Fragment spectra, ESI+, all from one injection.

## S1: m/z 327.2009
89.0589; 71 (C4H9O2+ (piece *CCOCCO))
116.0676; 4
133.0852; 78 (C6H13O3+ (piece *CCOCCOCCO))
134.0901; 6
177.1119; 30 (C8H17O4+ (piece *CCOCCOCCOCCO))
178.1146; 8
221.1415; 7
239.1501; 6
283.1774; 5
327.1996; 100 (precursor)
Interpretation: C14H30O8, seen as [M+H]+; assigned to heptaethylene glycol, OCCOCCOCCOCCOCCOCCOCCO. Likely class: Organooxygen compounds. Observed at 2.3 min.
Candidates for C14H30O8 [M+H]+, with the chance of each: heptaethylene glycol, OCCOCCOCCOCCOCCOCCOCCO, p=0.96; other, p=0.04

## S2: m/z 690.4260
89.0595; 6 (C4H9O2+)
133.0856; 9 (C6H13O3+)
177.1109; 4 (C8H17O4+)
197.1170; 9 (C11H17O3+)
215.1274; 77 (C11H19O4+)
216.1302; 12
241.1427; 4 (C13H21O4+)
259.1539; 15 (C13H23O5+)
260.1607; 3
303.1794; 15 (C15H27O6+)
347.2057; 4 (C17H31O7+)
391.2332; 4
655.3928; 7
673.4056; 12
690.4261; 100 (precursor)
Interpretation: C31H64NO15+; most likely C31H60O15 as [M+NH4]+. No structure assigned. Observed at 4.0 min.
Candidates for C31H60O15 [M+NH4]+, with the chance of each: O=C(O)CCCCCCCC(=O)OCCOCCOCCOCCOCCOCCOCCOCCOCCOCCOCCO (in silico), p=0.19; other, p=0.81

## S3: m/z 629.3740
89.0595; 6 (C4H9O2+)
125.0958; 4 (C8H13O+)
133.0866; 8
177.1131; 7
197.1157; 7 (C11H17O3+)
215.1276; 100 (C11H19O4+)
216.1312; 16
241.1450; 4
259.1541; 10 (C13H23O5+)
303.1794; 11 (C15H27O6+)
347.2073; 7 (C17H31O7+)
391.2274; 5
523.3243; 7
585.3437; 5 (C27H53O13+ (loss of C2H4O))
611.3581; 15 (C29H55O13+ (loss of H2O))
629.3702; 12 (precursor)
Interpretation: C29H57O14+; most likely C29H56O14 as [M+H]+. No structure assigned. Observed at 3.9 min.
Candidates for C29H56O14 [M+H]+, with the chance of each: O=C(O)CCCCCCCC(=O)OCCOCCOCCOCCOCCOCCOCCOCCOCCOCCO (in silico), p=0.20; other, p=0.80

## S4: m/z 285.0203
92.0480; 18
108.0437; 15 (C6H6NO+)
130.0166; 5 (C4H5ClN3+)
156.0105; 100 (C6H6NO2S+)
157.0134; 8
285.0194; 55 (precursor)
Interpretation: [M+H]+ of Sulfachloropyridazine (C10H9ClN4O2S); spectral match. O=S(=O)(Nc1ccc(Cl)nn1)c1ccc(N)cc1 Alternative with the same formula: Sulfaclozine (Nc1ccc(S(=O)(=O)Nc2cncc(Cl)n2)cc1). Belongs to Benzenoids > Benzene and substituted derivatives. Observed at 2.8 min.

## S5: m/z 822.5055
89.0598; 4 (C4H9O2+)
133.0855; 14 (C6H13O3+)
151.1131; 4
177.1115; 3 (C8H17O4+)
178.1127; 4
189.1113; 3 (C9H17O4+)
197.1154; 3 (C11H17O3+)
213.1428; 3
215.1000; 3
215.1281; 63 (C11H19O4+)
216.1298; 7
217.1393; 3
259.1562; 16 (C16H21NO2+•)
303.1806; 14 (C15H27O6+)
347.2071; 10
348.2050; 3
595.3746; 3
805.4858; 8
822.5062; 100 (precursor)
Interpretation: Ion formula C37H76NO18+; adduct and structure open. Observed at 4.0 min.

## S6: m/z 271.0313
92.0485; 15 (C6H6N+ (piece *c1ccc(N)cc1))
108.0433; 15 (C6H6NO+)
116.0276; 5 (C3H6N3S+)
156.0108; 100 (C6H6NO2S+ (piece *S(=O)(=O)c1ccc(N)cc1))
157.0140; 10
271.0308; 53 (precursor)
Interpretation: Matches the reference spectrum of sulfamethizole. Formula C9H10N4O2S2, ion [M+H]+, structure Cc1nnc(NS(=O)(=O)c2ccc(N)cc2)s1. Compound class: Benzene and substituted derivatives. Observed at 2.5 min.

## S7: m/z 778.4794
89.0594; 5 (C4H9O2+)
125.0956; 3 (C8H13O+)
133.0859; 7 (C6H13O3+)
177.1099; 4
215.1285; 63 (C14H17NO+•)
216.1328; 8
241.1467; 4
259.1539; 14 (C13H23O5+)
303.1785; 13 (C15H27O6+)
304.1863; 4
347.2046; 6 (C17H31O7+)
391.2348; 3
743.4404; 3 (C35H67O16+ (loss of H2O + NH3))
761.4518; 4 (C35H69O17+ (loss of NH3))
762.4579; 6
778.4803; 100 (precursor)
Interpretation: Ion formula C35H72NO17+; adduct and structure open. Observed at 4.0 min.

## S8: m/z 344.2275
89.0591; 35 (C4H9O2+ (piece *CCOCCO))
133.0852; 40 (C6H13O3+ (piece *CCOCCOCCO))
177.1112; 13 (C8H17O4+ (piece *CCOCCOCCOCCO))
327.2009; 100 (C14H31O8+ (loss of NH3))
328.2045; 15
344.2274; 7 (precursor)
Interpretation: C14H30O8, seen as [M+NH4]+; assigned to heptaethylene glycol, OCCOCCOCCOCCOCCOCCOCCO. Likely class: Organooxygen compounds. Observed at 2.3 min.
Candidates for C14H30O8 [M+NH4]+, with the chance of each: heptaethylene glycol, OCCOCCOCCOCCOCCOCCOCCO, p=0.93; other, p=0.07

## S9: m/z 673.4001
89.0604; 11
133.0855; 19 (C6H13O3+)
177.1083; 7
185.1150; 6
197.1169; 7 (C11H17O3+)
211.0653; 4
213.1557; 4
215.1265; 100 (C11H19O4+)
216.1250; 4
259.1545; 17 (C13H23O5+)
303.1820; 17
347.2068; 8 (C17H31O7+)
392.2368; 4
479.2758; 5
523.3027; 4
567.3345; 4 (C27H51O12+)
591.3776; 4
655.3902; 30 (C31H59O14+ (loss of H2O))
656.3959; 8
673.3997; 15 (precursor)
Interpretation: C31H61O15+; most likely C31H60O15 as [M+H]+. No structure assigned. Observed at 4.0 min.
Candidates for C31H60O15 [M+H]+, with the chance of each: O=C(O)CCCCCCCC(=O)OCCOCCOCCOCCOCCOCCOCCOCCOCCOCCOCCO (in silico), p=0.22; other, p=0.78

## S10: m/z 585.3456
89.0592; 8 (C4H9O2+)
133.0854; 9 (C6H13O3+)
177.1142; 10
197.1157; 7 (C11H17O3+)
215.1274; 100 (C11H19O4+)
216.1335; 14
259.1519; 15 (C13H23O5+)
303.1784; 12 (C15H27O6+)
347.2036; 6 (C17H31O7+)
391.2281; 5
435.2562; 6 (C21H39O9+)
567.3391; 25
568.3431; 8
585.3506; 9 (precursor)
Interpretation: C27H53O13+; most likely C27H52O13 as [M+H]+. No structure assigned. Observed at 3.8 min.
Candidates for C27H52O13 [M+H]+, with the chance of each: O=C(O)CCCCCCCC(=O)OCCOCCOCCOCCOCCOCCOCCOCCOCCO (in silico), p=0.17; O=C(CCCCCCCC(=O)OCCOCCOCCOCCOCCO)OCCOCCOCCOCCO (in silico), p=0.04; other, p=0.79

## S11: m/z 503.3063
87.0434; 5 (C4H7O2+)
89.0591; 74 (C4H9O2+ (piece *CCOCCO))
131.0699; 5 (C6H11O3+)
133.0853; 100 (C6H13O3+ (piece *CCOCCOCCO))
134.0886; 6
175.0961; 6 (C8H15O4+)
177.1115; 60 (C8H17O4+ (piece *CCOCCOCCOCCO))
178.1144; 6
221.1380; 18 (C10H21O5+ (piece *CCOCCOCCOCCOCCO))
265.1645; 8 (C12H25O6+ (piece *CCOCCOCCOCCOCCOCCO))
283.1745; 4 (C12H27O7+ (piece *OCCOCCOCCOCCOCCOCCO))
309.1918; 5
327.2020; 5 (C14H31O8+ (piece *OCCOCCOCCOCCOCCOCCOCCO))
353.2169; 4
415.2538; 5
459.2798; 7
503.3058; 100 (precursor)
Interpretation: [M+H]+ of undecaethylene glycol (C22H46O12); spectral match. OCCOCCOCCOCCOCCOCCOCCOCCOCCOCCOCCO. Compound class: Organooxygen compounds. Observed at 2.8 min.

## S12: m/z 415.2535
89.0592; 82 (C4H9O2+ (piece *CCOCCO))
90.0622; 4
133.0852; 100 (C6H13O3+ (piece *CCOCCOCCO))
134.0893; 6
177.1113; 44 (C8H17O4+ (piece *CCOCCOCCOCCO))
178.1151; 4
221.1377; 14 (C10H21O5+ (piece *CCOCCOCCOCCOCCO))
265.1638; 5 (C12H25O6+ (piece *CCOCCOCCOCCOCCOCCO))
283.1763; 4
327.2004; 8 (C14H31O8+ (piece *OCCOCCOCCOCCOCCOCCOCCO))
371.2276; 7 (C16H35O9+ (loss of C2H4O))
415.2536; 94 (precursor)
Interpretation: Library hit: Nonaethylene glycol; C18H38O10; [M+H]+; OCCOCCOCCOCCOCCOCCOCCOCCOCCO. Stereochemistry is not determined. Compound class: Organooxygen compounds. Observed at 2.6 min.

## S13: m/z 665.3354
87.0433; 2 (C4H7O2+)
89.1077; 2 (C4H13N2+)
95.0858; 3 (C7H11+)
147.0979; 2
166.0916; 2
168.9454; 2
179.0531; 2
182.0466; 2 (C6H5FN5O+)
189.0196; 3
215.1278; 2 (C12H15N4+)
221.1385; 2
233.1231; 2
251.0340; 2
263.0599; 2
265.1631; 2
269.1196; 3 (C15H14FN4+)
294.8299; 2
311.2074; 2
373.0143; 2
383.1927; 2
387.1314; 2
403.7186; 2
441.0092; 2
463.3663; 2
497.2260; 2
539.7547; 2
547.1674; 2
607.3253; 5
628.3540; 2
643.0148; 2
645.3067; 2
661.3575; 3
662.3751; 3
662.8777; 2
663.3264; 2
665.3352; 100 (precursor)
Interpretation: C37H42FN8O3+ fits the precursor and fragments; [M+H]+ of C37H41FN8O3. Structure not assigned. Observed at 3.9 min.

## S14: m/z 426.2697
87.0445; 5 (C4H7O2+)
89.0588; 16 (C4H9O2+)
124.0788; 7
133.0835; 20
146.0903; 5
155.1003; 7
177.1081; 6
189.1104; 4 (C9H17O4+)
197.1196; 6
215.1302; 100 (C14H17NO+•)
216.1313; 17
285.2094; 4
303.1832; 12
325.6888; 6
391.2315; 43 (C19H35O8+ (loss of H2O + NH3))
392.2259; 6 (C18H34NO8+ (loss of CH6O))
409.2423; 21 (C19H37O9+ (loss of NH3))
410.2454; 5
426.2709; 14 (precursor)
Interpretation: Ion formula C19H40NO9+; adduct and structure open. Observed at 3.6 min.

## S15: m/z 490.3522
121.0678; 2
135.0826; 2
147.0819; 3
147.1172; 2 (C11H15+)
159.1143; 2
161.0977; 2
161.1312; 8 (C12H17+)
173.1299; 2
178.1213; 2 (C11H16NO+)
255.2105; 5 (C19H27+)
273.1519; 2
273.2185; 17
274.2255; 5
383.2934; 3 (C26H39O2+)
384.3007; 2
412.3214; 14 (C27H42NO2+ (loss of C2H6O3))
413.3228; 3
430.3318; 39 (C27H44NO3+ (loss of C2H4O2))
431.3346; 10
443.3128; 2 (C28H43O4+ (loss of CH5NO))
472.3440; 9
473.3427; 3
490.3522; 100 (precursor)
Interpretation: C29H48NO5+; most likely C29H47NO5 as [M+H]+. No structure assigned. Likely class: Steroids and steroid derivatives. Observed at 4.2 min.
Candidates for C29H47NO5 [M+H]+, with the chance of each: CC(=O)OC1CC(CO)CNC12OC1CC3C4CCC5CC(O)CCC5(C)C4CCC3(C)C1C2C (in silico), p=0.15; CC(=O)OC1CCC2(C)C(CCC3C2CCC2(C)C3CC3OC4(NCC(CO)CC4O)C(C)C32)C1 (in silico), p=0.03; other, p=0.82

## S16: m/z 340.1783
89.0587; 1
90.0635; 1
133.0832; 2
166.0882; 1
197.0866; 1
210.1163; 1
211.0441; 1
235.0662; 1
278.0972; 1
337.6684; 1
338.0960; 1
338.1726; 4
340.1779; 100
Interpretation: Not annotated. Observed at 3.0 min.

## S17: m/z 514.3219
89.0587; 8 (C4H9O2+)
133.0857; 16 (C6H13O3+)
177.1113; 8 (C8H17O4+)
215.1281; 100 (C11H19O4+)
216.1319; 16
259.1535; 10 (C13H23O5+)
303.1801; 8
347.2058; 4
479.2850; 23 (C23H43O10+ (loss of H2O + NH3))
480.2863; 8
497.2934; 26 (C23H45O11+ (loss of NH3))
498.2982; 6
514.3228; 31 (precursor)
Interpretation: C23H48NO11+; most likely C23H44O11 as [M+NH4]+. No structure assigned. Observed at 3.8 min.
Candidates for C23H44O11 [M+NH4]+, with the chance of each: O=C(O)CCCCCCCC(=O)OCCOCCOCCOCCOCCOCCOCCO (in silico), p=0.20; other, p=0.80

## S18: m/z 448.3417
147.1186; 5
430.3305; 100 (C27H44NO3+ (loss of H2O))
431.3354; 32
432.3331; 5
448.3416; 20 (precursor)
Interpretation: Ion formula C27H46NO4+; adduct and structure open. Likely class: Steroids and steroid derivatives. Observed at 3.8 min.

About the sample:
Sample origin: Homo sapiens
Mass spectrometer: maXis impact HD
Study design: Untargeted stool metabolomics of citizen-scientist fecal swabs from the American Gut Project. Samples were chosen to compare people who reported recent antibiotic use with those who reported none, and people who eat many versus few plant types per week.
Extract: 90% ethanol-water
Method: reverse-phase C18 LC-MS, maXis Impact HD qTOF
Material: stool (fecal swab)
Data set: American Gut Phase 1 - Metabolomics
Accession: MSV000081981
